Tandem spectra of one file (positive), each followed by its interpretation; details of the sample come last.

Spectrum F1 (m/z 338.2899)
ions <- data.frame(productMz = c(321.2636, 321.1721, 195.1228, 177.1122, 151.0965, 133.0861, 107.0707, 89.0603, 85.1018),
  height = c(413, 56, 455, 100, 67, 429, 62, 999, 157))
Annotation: Likely formula C17H36O5 ([M+NH4]+, ion C17H40NO5+). Likely class: Organooxygen compounds. Retention 10.0 min.
Candidates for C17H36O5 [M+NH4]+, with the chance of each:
2-[2-[2-(2-nonoxyethoxy)ethoxy]ethoxy]ethanol, CCCCCCCCCOCCOCCOCCOCCO, p=0.34
2-[2-[2-[2-(7-methyloctoxy)ethoxy]ethoxy]ethoxy]ethanol, CC(C)CCCCCCOCCOCCOCCOCCO, p=0.06
none of these, p=0.60
Peak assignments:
m/z 85.1018 C6H13+
m/z 107.0707 C4H11O3+
m/z 151.0965 C6H15O4+ loss of C11H25NO
m/z 195.1228 C8H19O5+ loss of C9H21N
m/z 321.2636 C17H37O5+ loss of NH3

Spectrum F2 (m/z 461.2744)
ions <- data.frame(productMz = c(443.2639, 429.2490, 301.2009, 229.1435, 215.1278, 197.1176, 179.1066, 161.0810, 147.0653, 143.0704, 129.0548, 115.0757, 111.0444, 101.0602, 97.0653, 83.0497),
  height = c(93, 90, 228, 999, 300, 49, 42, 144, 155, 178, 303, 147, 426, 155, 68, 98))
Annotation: Likely formula C23H40O9 ([M+H]+, ion C23H41O9+). Retention 9.8 min.
Peak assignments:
m/z 83.0497 C5H7O+
m/z 97.0653 C6H9O+
m/z 101.0602 C5H9O2+
m/z 111.0444 C6H7O2+
m/z 115.0757 C6H11O2+
m/z 129.0548 C6H9O3+
m/z 143.0704 C7H11O3+
m/z 147.0653 C6H11O4+
m/z 161.0810 C7H13O4+
m/z 179.1066 C11H15O2+
m/z 197.1176 C11H17O3+
m/z 215.1278 C11H19O4+
m/z 229.1435 C12H21O4+
m/z 301.2009 C16H29O5+ loss of C7H12O4
m/z 429.2490 C22H37O8+ loss of CH4O
m/z 443.2639 C23H39O8+ loss of H2O

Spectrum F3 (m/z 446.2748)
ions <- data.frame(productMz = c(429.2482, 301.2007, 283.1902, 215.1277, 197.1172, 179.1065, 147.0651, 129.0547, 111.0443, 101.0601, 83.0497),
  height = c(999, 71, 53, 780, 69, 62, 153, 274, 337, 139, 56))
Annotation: The ion is C22H40NO8+. Retention 10.2 min.
Peak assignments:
m/z 83.0497 C5H7O+
m/z 101.0601 C5H9O2+
m/z 111.0443 C6H7O2+
m/z 129.0547 C6H9O3+
m/z 147.0651 C6H11O4+
m/z 179.1065 C11H15O2+
m/z 197.1172 C11H17O3+
m/z 215.1277 C11H19O4+
m/z 283.1902 C16H27O4+ loss of C6H13NO4
m/z 301.2007 C16H29O5+ loss of C6H11NO3
m/z 429.2482 C22H37O8+ loss of NH3

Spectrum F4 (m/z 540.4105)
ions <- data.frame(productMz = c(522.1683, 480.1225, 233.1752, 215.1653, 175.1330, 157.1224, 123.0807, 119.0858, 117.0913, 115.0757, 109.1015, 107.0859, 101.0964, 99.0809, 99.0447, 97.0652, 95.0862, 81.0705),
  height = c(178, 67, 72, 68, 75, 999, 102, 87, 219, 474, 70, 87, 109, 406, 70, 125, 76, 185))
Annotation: Likely formula C27H54O9 ([M+NH4]+, ion C27H58NO9+). Likely class: Organooxygen compounds. Retention 10.0 min.
Candidates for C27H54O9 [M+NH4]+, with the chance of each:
C=CCOCC(C)OCC(C)OCC(C)OCC(C)OCC(C)OCC(C)OCC(C)OCC(C)O (in silico), p=0.20
none of these, p=0.80
Peak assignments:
m/z 81.0705 C6H9+
m/z 95.0862 C7H11+
m/z 97.0652 C6H9O+
m/z 99.0447 C5H7O2+
m/z 99.0809 C6H11O+
m/z 101.0964 C6H13O+
m/z 107.0859 C8H11+
m/z 109.1015 C8H13+
m/z 115.0757 C6H11O2+
m/z 117.0913 C6H13O2+
m/z 119.0858 C9H11+
m/z 123.0807 C8H11O+
m/z 157.1224 C9H17O2+
m/z 175.1330 C9H19O3+
m/z 215.1653 C12H23O3+
m/z 233.1752 C12H25O4+

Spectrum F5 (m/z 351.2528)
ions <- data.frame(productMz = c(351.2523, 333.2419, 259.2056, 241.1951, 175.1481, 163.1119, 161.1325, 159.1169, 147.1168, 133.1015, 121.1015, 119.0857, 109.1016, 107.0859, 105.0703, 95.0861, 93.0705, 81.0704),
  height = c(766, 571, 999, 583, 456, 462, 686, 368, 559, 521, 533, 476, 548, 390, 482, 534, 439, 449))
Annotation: The ion is C21H35O4+. Retention 9.9 min.
Peak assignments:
m/z 81.0704 C6H9+
m/z 93.0705 C7H9+
m/z 95.0861 C7H11+
m/z 105.0703 C8H9+
m/z 107.0859 C8H11+
m/z 109.1016 C8H13+
m/z 119.0857 C9H11+
m/z 121.1015 C9H13+
m/z 133.1015 C10H13+
m/z 147.1168 C11H15+
m/z 159.1169 C12H15+ loss of C9H20O4
m/z 161.1325 C12H17+ loss of C9H18O4
m/z 163.1119 C11H15O+ loss of C10H20O3
m/z 175.1481 C13H19+ loss of C8H16O4
m/z 241.1951 C18H25+ loss of C3H10O4
m/z 259.2056 C18H27O+ loss of C3H8O3
m/z 333.2419 C21H33O3+ loss of H2O
m/z 351.2523 precursor

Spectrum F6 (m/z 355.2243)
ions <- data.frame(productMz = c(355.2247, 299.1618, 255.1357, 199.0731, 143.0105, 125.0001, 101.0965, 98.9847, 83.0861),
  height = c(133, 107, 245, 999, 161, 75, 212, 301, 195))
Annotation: Likely formula C16H35O6P ([M+H]+, ion C16H36O6P+). Likely class: Organic phosphoric acids and derivatives. Retention 10.3 min.
Candidates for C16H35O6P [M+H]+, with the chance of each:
CCCCOCCOP(=O)(OCCCC)OCCOCCCC (in silico), p=0.22
none of these, p=0.78
Peak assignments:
m/z 83.0861 C6H11+
m/z 98.9847 H4O4P+
m/z 101.0965 C6H13O+
m/z 125.0001 C2H6O4P+
m/z 143.0105 C2H8O5P+
m/z 199.0731 C6H16O5P+ loss of C10H20O
m/z 255.1357 C10H24O5P+ loss of C6H12O
m/z 299.1618 C12H28O6P+ loss of C4H8
m/z 355.2247 precursor

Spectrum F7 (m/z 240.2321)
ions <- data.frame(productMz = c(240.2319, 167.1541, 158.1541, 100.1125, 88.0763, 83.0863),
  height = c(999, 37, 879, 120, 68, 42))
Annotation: The ion is C15H30NO+. Retention 10.4 min.
Peak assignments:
m/z 83.0863 C6H11+ loss of C9H19NO
m/z 88.0763 C4H10NO+ loss of C11H20
m/z 100.1125 C6H14N+ loss of C9H16O
m/z 158.1541 C9H20NO+ loss of C6H10
m/z 240.2319 precursor

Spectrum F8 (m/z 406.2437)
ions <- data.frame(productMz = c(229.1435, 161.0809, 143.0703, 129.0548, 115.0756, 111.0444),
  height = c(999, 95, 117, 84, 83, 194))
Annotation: Likely formula C19H32O8 ([M+NH4]+, ion C19H36NO8+). Retention 9.8 min.
Candidates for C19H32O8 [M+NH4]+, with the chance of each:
COC(=O)CCCCC(=O)OCC(C)(C)COC(=O)CCCCC(=O)OC (in silico), p=0.12
none of these, p=0.88
Peak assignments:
m/z 111.0444 C6H7O2+
m/z 115.0756 C6H11O2+
m/z 129.0548 C6H9O3+
m/z 143.0703 C7H11O3+
m/z 161.0809 C7H13O4+
m/z 229.1435 C12H21O4+ loss of C7H15NO4

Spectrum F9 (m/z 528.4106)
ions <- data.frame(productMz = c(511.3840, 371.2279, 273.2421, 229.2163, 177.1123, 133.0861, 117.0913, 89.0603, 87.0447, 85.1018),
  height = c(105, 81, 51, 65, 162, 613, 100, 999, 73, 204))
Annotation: Likely formula C26H54O9 ([M+NH4]+, ion C26H58NO9+). Retention 10.3 min.
Candidates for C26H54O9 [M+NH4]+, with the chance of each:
CCCCCCCCCCOCCOCCOCCOCCOCCOCCOCCOCCO, p=0.46
CC(C)CCCCCCCOCCOCCOCCOCCOCCOCCOCCOCCO, p=0.05
none of these, p=0.49
Peak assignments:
m/z 85.1018 C6H13+
m/z 87.0447 C4H7O2+
m/z 89.0603 C4H9O2+
m/z 117.0913 C6H13O2+
m/z 133.0861 C6H13O3+
m/z 177.1123 C8H17O4+
m/z 229.2163 C14H29O2+
m/z 273.2421 C16H33O3+
m/z 371.2279 C16H35O9+ loss of C10H23N
m/z 511.3840 C26H55O9+ loss of NH3

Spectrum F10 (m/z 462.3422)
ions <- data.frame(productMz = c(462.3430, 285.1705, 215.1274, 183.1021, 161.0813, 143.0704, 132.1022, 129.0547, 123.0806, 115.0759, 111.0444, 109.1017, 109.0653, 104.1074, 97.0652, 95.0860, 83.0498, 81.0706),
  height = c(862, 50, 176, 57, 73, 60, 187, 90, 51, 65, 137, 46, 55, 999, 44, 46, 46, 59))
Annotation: The ion is C24H48NO7+. Retention 9.9 min.
Peak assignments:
m/z 81.0706 C6H9+
m/z 83.0498 C5H7O+
m/z 95.0860 C7H11+
m/z 97.0652 C6H9O+
m/z 104.1074 C5H14NO+
m/z 109.0653 C7H9O+
m/z 109.1017 C8H13+
m/z 111.0444 C6H7O2+
m/z 115.0759 C6H11O2+
m/z 123.0806 C8H11O+
m/z 129.0547 C6H9O3+
m/z 132.1022 C6H14NO2+
m/z 143.0704 C7H11O3+
m/z 161.0813 C7H13O4+
m/z 183.1021 C10H15O3+
m/z 215.1274 C11H19O4+
m/z 462.3430 precursor

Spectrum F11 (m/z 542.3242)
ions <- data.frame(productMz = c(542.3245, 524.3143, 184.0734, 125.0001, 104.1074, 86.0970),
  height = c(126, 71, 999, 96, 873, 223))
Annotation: lysophosphatidylcholine; LPC 20:5; C28H48NO7P; [M+H]+. Retention 9.8 min.
Peak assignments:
m/z 86.0970 C5H12N+
m/z 104.1074 C5H14NO+
m/z 125.0001 C2H6O4P+
m/z 184.0734 C5H15NO4P+
m/z 524.3143 C28H47NO6P+ loss of H2O
m/z 542.3245 precursor

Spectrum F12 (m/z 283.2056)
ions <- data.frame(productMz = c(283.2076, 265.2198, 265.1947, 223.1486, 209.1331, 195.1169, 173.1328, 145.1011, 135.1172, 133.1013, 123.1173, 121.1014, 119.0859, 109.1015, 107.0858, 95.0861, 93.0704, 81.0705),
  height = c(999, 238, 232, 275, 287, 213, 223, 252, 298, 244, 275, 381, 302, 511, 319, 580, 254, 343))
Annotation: The ion is C20H27O+. Retention 10.1 min.
Peak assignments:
m/z 81.0705 C6H9+
m/z 93.0704 C7H9+ loss of C13H18O
m/z 95.0861 C7H11+ loss of C13H16O
m/z 107.0858 C8H11+ loss of C12H16O
m/z 109.1015 C8H13+ loss of C12H14O
m/z 119.0859 C9H11+ loss of C11H16O
m/z 121.1014 C9H13+ loss of C11H14O
m/z 123.1173 C9H15+ loss of C11H12O
m/z 133.1013 C10H13+ loss of C10H14O
m/z 135.1172 C10H15+ loss of C10H12O
m/z 145.1011 C11H13+ loss of C9H14O
m/z 173.1328 C13H17+ loss of C7H10O
m/z 195.1169 C15H15+ loss of C5H12O
m/z 209.1331 C16H17+ loss of C4H10O
m/z 223.1486 C17H19+ loss of C3H8O
m/z 265.1947 C20H25+ loss of H2O
m/z 283.2076 precursor

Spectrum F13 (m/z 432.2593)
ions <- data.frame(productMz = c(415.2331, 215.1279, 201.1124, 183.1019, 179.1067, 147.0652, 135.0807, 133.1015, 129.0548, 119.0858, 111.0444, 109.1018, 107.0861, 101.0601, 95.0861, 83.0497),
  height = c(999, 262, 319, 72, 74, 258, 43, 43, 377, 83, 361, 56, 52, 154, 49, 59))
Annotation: Likely formula C21H34O8 ([M+NH4]+, ion C21H38NO8+). Retention 9.9 min.
Peak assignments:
m/z 83.0497 C5H7O+
m/z 95.0861 C7H11+
m/z 101.0601 C5H9O2+
m/z 107.0861 C8H11+
m/z 109.1018 C8H13+
m/z 111.0444 C6H7O2+
m/z 119.0858 C9H11+
m/z 129.0548 C6H9O3+
m/z 133.1015 C10H13+
m/z 135.0807 C9H11O+
m/z 147.0652 C6H11O4+
m/z 179.1067 C11H15O2+
m/z 183.1019 C10H15O3+
m/z 201.1124 C10H17O4+
m/z 215.1279 C11H19O4+
m/z 415.2331 C21H35O8+ loss of NH3

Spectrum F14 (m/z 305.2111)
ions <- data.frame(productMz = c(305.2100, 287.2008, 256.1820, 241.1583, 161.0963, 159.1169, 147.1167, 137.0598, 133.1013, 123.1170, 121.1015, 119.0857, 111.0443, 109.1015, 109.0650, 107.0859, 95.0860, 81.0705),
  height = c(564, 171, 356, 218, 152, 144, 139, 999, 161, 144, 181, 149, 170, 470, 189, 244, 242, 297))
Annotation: The ion is C19H29O3+. Retention 9.8 min.
Peak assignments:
m/z 81.0705 C6H9+
m/z 95.0860 C7H11+
m/z 107.0859 C8H11+ loss of C11H18O3
m/z 109.0650 C7H9O+ loss of C12H20O2
m/z 109.1015 C8H13+ loss of C11H16O3
m/z 111.0443 C6H7O2+ loss of C13H22O
m/z 119.0857 C9H11+ loss of C10H18O3
m/z 121.1015 C9H13+ loss of C10H16O3
m/z 123.1170 C9H15+ loss of C10H14O3
m/z 133.1013 C10H13+ loss of C9H16O3
m/z 137.0598 C8H9O2+ loss of C11H20O
m/z 147.1167 C11H15+ loss of C8H14O3
m/z 159.1169 C12H15+ loss of C7H14O3
m/z 161.0963 C11H13O+ loss of C8H16O2
m/z 241.1583 C17H21O+ loss of C2H8O2
m/z 256.1820 C18H24O+•
m/z 287.2008 C19H27O2+ loss of H2O
m/z 305.2100 precursor

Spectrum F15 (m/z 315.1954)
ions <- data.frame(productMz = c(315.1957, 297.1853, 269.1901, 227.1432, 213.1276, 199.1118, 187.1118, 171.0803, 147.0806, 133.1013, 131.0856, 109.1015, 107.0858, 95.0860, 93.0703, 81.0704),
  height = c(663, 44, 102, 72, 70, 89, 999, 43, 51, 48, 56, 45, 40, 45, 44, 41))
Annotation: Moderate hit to 1,4a-dimethyl-9-oxo-7-propan-2-yl-3,4,10,10a-tetrahydro-2H-phenanthrene-1-carboxylic acid, O=C1CC2C(C)(C(=O)O)CCCC2(C)c2ccc(C(C)C)cc21; C20H26O3 as [M+H]+. The formula is firmer than the structure. Retention 10.1 min.
Peak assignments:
m/z 81.0704 C6H9+
m/z 107.0858 C8H11+
m/z 109.1015 C8H13+
m/z 131.0856 C10H11+ loss of C10H16O3
m/z 133.1013 C10H13+ loss of C10H14O3
m/z 147.0806 C10H11O+ loss of C10H16O2
m/z 171.0803 C12H11O+ loss of C8H16O2
m/z 187.1118 C13H15O+ loss of C7H12O2
m/z 199.1118 C14H15O+ loss of C6H12O2
m/z 213.1276 C15H17O+ loss of C5H10O2
m/z 227.1432 C16H19O+ loss of C4H8O2
m/z 269.1901 C19H25O+ loss of CH2O2
m/z 315.1957 precursor

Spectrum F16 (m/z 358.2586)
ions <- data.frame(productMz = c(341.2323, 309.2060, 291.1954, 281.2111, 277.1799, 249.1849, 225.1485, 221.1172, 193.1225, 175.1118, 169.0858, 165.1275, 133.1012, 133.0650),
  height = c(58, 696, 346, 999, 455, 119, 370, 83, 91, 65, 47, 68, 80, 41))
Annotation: The ion is C19H36NO5+. Retention 10.3 min.
Peak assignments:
m/z 133.0650 C9H9O+
m/z 133.1012 C10H13+
m/z 165.1275 C11H17O+ loss of C8H19NO4
m/z 169.0858 C9H13O3+ loss of C10H23NO2
m/z 175.1118 C12H15O+ loss of C7H21NO4
m/z 193.1225 C12H17O2+ loss of C7H19NO3
m/z 225.1485 C13H21O3+ loss of C6H15NO2
m/z 249.1849 C16H25O2+ loss of C3H11NO3
m/z 277.1799 C17H25O3+ loss of C2H11NO2
m/z 281.2111 C17H29O3+ loss of C2H7NO2
m/z 291.1954 C18H27O3+ loss of CH9NO2
m/z 309.2060 C18H29O4+ loss of CH7NO
m/z 341.2323 C19H33O5+ loss of NH3

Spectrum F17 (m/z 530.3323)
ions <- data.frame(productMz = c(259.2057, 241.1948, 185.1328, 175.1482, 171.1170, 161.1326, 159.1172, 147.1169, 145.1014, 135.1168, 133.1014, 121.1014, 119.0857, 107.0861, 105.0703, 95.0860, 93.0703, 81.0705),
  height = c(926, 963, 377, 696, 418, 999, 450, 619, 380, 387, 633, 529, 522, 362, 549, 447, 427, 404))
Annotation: Likely formula C27H44O9 ([M+NH4]+, ion C27H48NO9+). Retention 9.9 min.
Peak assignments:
m/z 81.0705 C6H9+
m/z 93.0703 C7H9+
m/z 95.0860 C7H11+
m/z 105.0703 C8H9+
m/z 107.0861 C8H11+
m/z 119.0857 C9H11+
m/z 121.1014 C9H13+
m/z 133.1014 C10H13+
m/z 135.1168 C10H15+
m/z 145.1014 C11H13+
m/z 147.1169 C11H15+
m/z 159.1172 C12H15+
m/z 161.1326 C12H17+
m/z 171.1170 C13H15+
m/z 175.1482 C13H19+
m/z 185.1328 C14H17+
m/z 241.1948 C18H25+
m/z 259.2057 C18H27O+

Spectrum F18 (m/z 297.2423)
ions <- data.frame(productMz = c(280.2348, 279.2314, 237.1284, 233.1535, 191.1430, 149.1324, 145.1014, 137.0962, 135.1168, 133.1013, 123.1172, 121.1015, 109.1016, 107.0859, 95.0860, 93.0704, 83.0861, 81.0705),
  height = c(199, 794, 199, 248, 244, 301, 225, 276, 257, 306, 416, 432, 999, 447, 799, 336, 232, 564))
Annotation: Level 3: related to the [M+H]+ ion of 8-hydroxy-8-(3-octyloxiran-2-yl)octanoic acid, CCCCCCCCC1OC1C(O)CCCCCCC(=O)O, with -H2O (-18.0106 Da). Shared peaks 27, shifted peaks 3. That gives C18H33O3+. Treat the relationship as a lead only. Retention 10.2 min.
Peak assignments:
m/z 81.0705 C6H9+
m/z 83.0861 C6H11+
m/z 93.0704 C7H9+
m/z 95.0860 C7H11+
m/z 107.0859 C8H11+ loss of C10H22O3
m/z 109.1016 C8H13+ loss of C10H20O3
m/z 121.1015 C9H13+ loss of C9H20O3
m/z 123.1172 C9H15+ loss of C9H18O3
m/z 135.1168 C10H15+ loss of C8H18O3
m/z 137.0962 C9H13O+ loss of C9H20O2
m/z 145.1014 C11H13+ loss of C7H20O3
m/z 149.1324 C11H17+ loss of C7H16O3
m/z 279.2314 C18H31O2+ loss of H2O

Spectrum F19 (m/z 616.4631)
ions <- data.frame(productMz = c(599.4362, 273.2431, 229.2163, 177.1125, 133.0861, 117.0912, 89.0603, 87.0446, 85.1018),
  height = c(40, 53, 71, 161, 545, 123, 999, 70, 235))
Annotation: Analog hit: Polidocanol | CCCCCCCCCCCCOCCOCCOCCOCCOCCOCCOCCOCCOCCO | [M+NH4]+ | delta +15.9949 | +O. (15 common, 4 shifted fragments) Formula C30H62O11, [M+NH4]+. Reads as an extra oxygen (hydroxylated or oxidized form). The scaffold is a hypothesis. Retention 10.3 min.
Peak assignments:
m/z 85.1018 C6H13+
m/z 87.0446 C4H7O2+
m/z 89.0603 C4H9O2+
m/z 117.0912 C6H13O2+
m/z 133.0861 C6H13O3+
m/z 177.1125 C8H17O4+
m/z 229.2163 C14H29O2+
m/z 273.2431 C16H33O3+
m/z 599.4362 C30H63O11+ loss of NH3

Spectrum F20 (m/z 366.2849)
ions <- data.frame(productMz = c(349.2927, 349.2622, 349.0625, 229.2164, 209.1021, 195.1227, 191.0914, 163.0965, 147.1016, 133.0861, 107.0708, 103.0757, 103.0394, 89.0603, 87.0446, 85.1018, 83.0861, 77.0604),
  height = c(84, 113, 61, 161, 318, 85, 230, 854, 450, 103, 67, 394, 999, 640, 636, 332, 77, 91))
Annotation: Likely formula C18H36O6 ([M+NH4]+, ion C18H40NO6+). Retention 10.3 min.
Candidates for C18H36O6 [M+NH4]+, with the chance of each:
2-[2-[2-(2-decoxyethoxy)ethoxy]ethoxy]acetic acid, CCCCCCCCCCOCCOCCOCCOCC(=O)O, p=0.44
none of these, p=0.56
Peak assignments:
m/z 77.0604 C3H9O2+
m/z 83.0861 C6H11+
m/z 85.1018 C6H13+
m/z 87.0446 C4H7O2+
m/z 89.0603 C4H9O2+
m/z 103.0394 C4H7O3+
m/z 103.0757 C5H11O2+
m/z 107.0708 C4H11O3+
m/z 133.0861 C6H13O3+
m/z 147.1016 C7H15O3+
m/z 163.0965 C7H15O4+
m/z 191.0914 C8H15O5+ loss of C10H25NO
m/z 195.1227 C8H19O5+ loss of C10H21NO
m/z 209.1021 C8H17O6+ loss of C10H23N
m/z 229.2164 C14H29O2+ loss of C4H11NO4

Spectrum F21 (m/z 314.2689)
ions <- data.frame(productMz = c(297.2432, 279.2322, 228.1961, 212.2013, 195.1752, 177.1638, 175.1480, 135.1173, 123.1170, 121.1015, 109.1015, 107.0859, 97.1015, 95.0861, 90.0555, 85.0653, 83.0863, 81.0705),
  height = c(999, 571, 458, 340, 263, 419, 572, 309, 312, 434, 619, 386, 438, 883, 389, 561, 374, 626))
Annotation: The ion is C18H36NO3+. Retention 10.2 min.
Peak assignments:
m/z 81.0705 C6H9+
m/z 83.0863 C6H11+
m/z 85.0653 C5H9O+
m/z 95.0861 C7H11+
m/z 97.1015 C7H13+
m/z 107.0859 C8H11+
m/z 109.1015 C8H13+
m/z 121.1015 C9H13+ loss of C9H23NO3
m/z 123.1170 C9H15+ loss of C9H21NO3
m/z 135.1173 C10H15+ loss of C8H21NO3
m/z 195.1752 C13H23O+ loss of C5H13NO2
m/z 212.2013 C13H26NO+ loss of C5H10O2
m/z 228.1961 C13H26NO2+ loss of C5H10O
m/z 279.2322 C18H31O2+ loss of H2O + NH3
m/z 297.2432 C18H33O3+ loss of NH3

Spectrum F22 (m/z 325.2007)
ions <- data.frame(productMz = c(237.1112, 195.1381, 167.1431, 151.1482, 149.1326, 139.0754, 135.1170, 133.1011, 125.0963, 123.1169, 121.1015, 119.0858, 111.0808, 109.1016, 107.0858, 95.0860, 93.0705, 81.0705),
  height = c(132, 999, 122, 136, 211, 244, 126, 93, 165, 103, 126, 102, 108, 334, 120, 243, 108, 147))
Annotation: The ion is C18H29O5+. Retention 9.8 min.
Peak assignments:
m/z 81.0705 C6H9+
m/z 93.0705 C7H9+
m/z 95.0860 C7H11+
m/z 107.0858 C8H11+
m/z 109.1016 C8H13+
m/z 111.0808 C7H11O+
m/z 119.0858 C9H11+
m/z 121.1015 C9H13+
m/z 123.1169 C9H15+
m/z 125.0963 C8H13O+
m/z 133.1011 C10H13+ loss of C8H16O5
m/z 135.1170 C10H15+ loss of C8H14O5
m/z 139.0754 C8H11O2+ loss of C10H18O3
m/z 149.1326 C11H17+ loss of C7H12O5
m/z 151.1482 C11H19+ loss of C7H10O5
m/z 167.1431 C11H19O+ loss of C7H10O4
m/z 195.1381 C12H19O2+ loss of C6H10O3

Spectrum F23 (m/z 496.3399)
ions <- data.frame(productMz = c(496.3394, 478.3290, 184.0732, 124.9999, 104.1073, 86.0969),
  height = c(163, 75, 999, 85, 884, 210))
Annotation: Level 3: LPC 16:0 | C24H50NO7P | [M+H]+. Retention 10.2 min.
Peak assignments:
m/z 86.0969 C5H12N+
m/z 104.1073 C5H14NO+
m/z 124.9999 C2H6O4P+
m/z 184.0732 C5H15NO4P+
m/z 478.3290 C24H49NO6P+ loss of H2O
m/z 496.3394 precursor

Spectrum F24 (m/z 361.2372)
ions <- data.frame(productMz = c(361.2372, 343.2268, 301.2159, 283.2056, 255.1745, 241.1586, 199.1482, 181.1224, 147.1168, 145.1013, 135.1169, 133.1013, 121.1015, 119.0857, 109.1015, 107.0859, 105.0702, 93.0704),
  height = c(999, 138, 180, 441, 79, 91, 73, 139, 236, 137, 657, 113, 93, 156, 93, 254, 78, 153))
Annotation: The ion is C22H33O4+. Retention 9.8 min.
Peak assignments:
m/z 93.0704 C7H9+
m/z 105.0702 C8H9+
m/z 107.0859 C8H11+
m/z 109.1015 C8H13+
m/z 119.0857 C9H11+
m/z 121.1015 C9H13+
m/z 133.1013 C10H13+
m/z 135.1169 C10H15+
m/z 145.1013 C11H13+
m/z 147.1168 C11H15+
m/z 181.1224 C11H17O2+ loss of C11H16O2
m/z 199.1482 C15H19+ loss of C7H14O4
m/z 241.1586 C17H21O+ loss of C5H12O3
m/z 255.1745 C18H23O+ loss of C4H10O3
m/z 283.2056 C20H27O+ loss of C2H6O3
m/z 301.2159 C20H29O2+ loss of C2H4O2
m/z 343.2268 C22H31O3+ loss of H2O
m/z 361.2372 precursor

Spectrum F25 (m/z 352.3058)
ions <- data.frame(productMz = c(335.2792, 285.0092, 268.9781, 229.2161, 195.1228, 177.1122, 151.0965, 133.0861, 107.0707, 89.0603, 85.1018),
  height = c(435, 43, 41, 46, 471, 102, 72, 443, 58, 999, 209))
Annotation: Likely formula C18H38O5 ([M+NH4]+, ion C18H42NO5+). Retention 10.4 min.
Candidates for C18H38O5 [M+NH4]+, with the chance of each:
2-[2-[2-(2-decoxyethoxy)ethoxy]ethoxy]ethanol, CCCCCCCCCCOCCOCCOCCOCCO, p=0.37
2-[2-[2-[2-(8-methylnonoxy)ethoxy]ethoxy]ethoxy]ethanol, CC(C)CCCCCCCOCCOCCOCCOCCO, p=0.05
none of these, p=0.58
Peak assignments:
m/z 85.1018 C6H13+
m/z 107.0707 C4H11O3+
m/z 151.0965 C6H15O4+
m/z 195.1228 C8H19O5+ loss of C10H23N
m/z 335.2792 C18H39O5+ loss of NH3

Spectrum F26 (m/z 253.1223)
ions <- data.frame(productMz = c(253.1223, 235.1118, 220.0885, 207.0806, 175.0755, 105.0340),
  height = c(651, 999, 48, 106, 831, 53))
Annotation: Likely formula C17H16O2 ([M+H]+, ion C17H17O2+). Retention 9.8 min.
Peak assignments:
m/z 105.0340 C7H5O+ loss of C10H12O
m/z 175.0755 C11H11O2+ loss of C6H6
m/z 207.0806 C15H11O+ loss of C2H6O
m/z 235.1118 C17H15O+ loss of H2O
m/z 253.1223 precursor

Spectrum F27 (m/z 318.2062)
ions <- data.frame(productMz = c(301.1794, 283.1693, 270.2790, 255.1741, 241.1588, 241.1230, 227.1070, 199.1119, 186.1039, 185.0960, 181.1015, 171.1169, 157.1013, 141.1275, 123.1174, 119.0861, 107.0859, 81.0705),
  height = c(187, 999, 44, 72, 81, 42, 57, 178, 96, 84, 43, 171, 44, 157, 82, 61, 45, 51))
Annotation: The ion is C19H28NO3+. Retention 9.7 min.
Peak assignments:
m/z 81.0705 C6H9+
m/z 107.0859 C8H11+
m/z 119.0861 C9H11+ loss of C10H17NO3
m/z 123.1174 C9H15+ loss of C10H13NO3
m/z 141.1275 C9H17O+ loss of C10H11NO2
m/z 157.1013 C12H13+ loss of C7H15NO3
m/z 171.1169 C13H15+ loss of C6H13NO3
m/z 185.0960 C13H13O+ loss of C6H15NO2
m/z 199.1119 C14H15O+ loss of C5H13NO2
m/z 241.1230 C16H17O2+ loss of C3H11NO
m/z 241.1588 C17H21O+ loss of C2H7NO2
m/z 255.1741 C18H23O+ loss of CH5NO2
m/z 283.1693 C19H23O2+ loss of H2O + NH3
m/z 301.1794 C19H25O3+ loss of NH3

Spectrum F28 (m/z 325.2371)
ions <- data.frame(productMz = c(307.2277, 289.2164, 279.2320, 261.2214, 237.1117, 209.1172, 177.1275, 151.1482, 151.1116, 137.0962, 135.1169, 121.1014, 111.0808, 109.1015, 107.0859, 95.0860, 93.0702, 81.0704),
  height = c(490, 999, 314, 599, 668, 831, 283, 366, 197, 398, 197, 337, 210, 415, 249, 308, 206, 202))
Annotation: The ion is C19H33O4+. Retention 10.0 min.
Peak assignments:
m/z 81.0704 C6H9+
m/z 93.0702 C7H9+
m/z 95.0860 C7H11+
m/z 107.0859 C8H11+
m/z 109.1015 C8H13+
m/z 111.0808 C7H11O+
m/z 121.1014 C9H13+
m/z 135.1169 C10H15+ loss of C9H18O4
m/z 137.0962 C9H13O+ loss of C10H20O3
m/z 151.1116 C10H15O+ loss of C9H18O3
m/z 151.1482 C11H19+ loss of C8H14O4
m/z 177.1275 C12H17O+ loss of C7H16O3
m/z 209.1172 C12H17O3+ loss of C7H16O
m/z 261.2214 C18H29O+ loss of CH2O2 + H2O
m/z 279.2320 C18H31O2+ loss of CH2O2
m/z 289.2164 C19H29O2+ loss of 2 H2O
m/z 307.2277 C19H31O3+ loss of H2O

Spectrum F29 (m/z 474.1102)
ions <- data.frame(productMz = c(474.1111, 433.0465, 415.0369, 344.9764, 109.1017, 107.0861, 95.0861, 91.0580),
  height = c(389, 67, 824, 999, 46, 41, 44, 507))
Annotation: Unknown. Retention 10.2 min.

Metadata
Source given for the study: environmental samples
Acquired on: Q Exactive
Study design: Dissolved organic matter was collected from seawater at reef and nearshore sites around Aruba to profile its chemistry by untargeted mass spectrometry. Reef and nearshore site types are compared, with extraction and analysis blanks included.
Sample: method: C18 reverse phase, Q Exactive; setting: nearshore; depth (m): 11; material: seawater dissolved organic matter; extract: solid phase extraction (PPL), methanol elution
Project: DOM samples from Aruba 2019
